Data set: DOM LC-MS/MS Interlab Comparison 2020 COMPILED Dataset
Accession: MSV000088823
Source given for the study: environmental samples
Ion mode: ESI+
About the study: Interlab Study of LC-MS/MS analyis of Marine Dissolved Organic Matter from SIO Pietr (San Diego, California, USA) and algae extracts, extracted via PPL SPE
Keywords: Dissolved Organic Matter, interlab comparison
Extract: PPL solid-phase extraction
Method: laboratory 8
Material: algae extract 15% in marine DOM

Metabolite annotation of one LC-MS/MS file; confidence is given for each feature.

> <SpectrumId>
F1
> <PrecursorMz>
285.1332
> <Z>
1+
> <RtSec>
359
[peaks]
(253.1077,1000) C13H17O5+ loss of CH4O
(207.1017,860) C12H15O3+ loss of C2H6O3
(193.0861,746) C11H13O3+ loss of C3H8O3
(225.1124,729) C12H17O4+ loss of C2H4O2
(235.0966,661) C13H15O4+ loss of CH6O2
(267.1231,595) C14H19O5+ loss of H2O
(165.0912,545) C10H13O2+ loss of C4H8O4
(179.1067,499) C11H15O2+ loss of C3H6O4
(285.1320,497) C14H21O6+ precursor
(175.0753,466) C11H11O2+ loss of C3H10O4
Interpretation: Ion C14H21O6+, likely [M+H]+ of C14H20O6; structure open. (p = 0.89)

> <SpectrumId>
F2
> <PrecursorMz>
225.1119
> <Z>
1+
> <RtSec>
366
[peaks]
(193.0860,1000) C11H13O3+ loss of CH4O
(165.0911,913) C10H13O2+ loss of C2H4O2
(225.1123,263) C12H17O4+ precursor
(179.1067,191) C11H15O2+ loss of CH2O2
(137.0962,175) C9H13O+ loss of C3H4O3
(207.1017,172) C12H15O3+ loss of H2O
(137.0234,166)
(109.1015,128)
(151.0754,94) C9H11O2+ loss of C3H6O2
(147.0805,86)
Interpretation: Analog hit: Vanylglycol | COc1cc(C(O)CO)ccc1O | [M+H-H2O]+ | delta +58.0419 | +C3H6O. That gives C12H17O4+. Treat the relationship as a lead only.

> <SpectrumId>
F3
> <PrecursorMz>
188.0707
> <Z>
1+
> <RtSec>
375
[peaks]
(188.0707,1000) C11H10NO2+ precursor
(146.0602,154) C9H8NO+ loss of C2H2O
(174.0551,107) C10H8NO2+ loss of CH2
(160.0759,30) C10H10NO+ loss of CO
(170.1179,20)
(124.0463,17)
(128.0707,17)
(133.0517,16) C8H7NO+•
(170.0813,14)
(84.0450,13) C4H6NO+ loss of C7H4O
Interpretation: Ion formula C11H10NO2+; adduct and structure open. (p = 0.99)
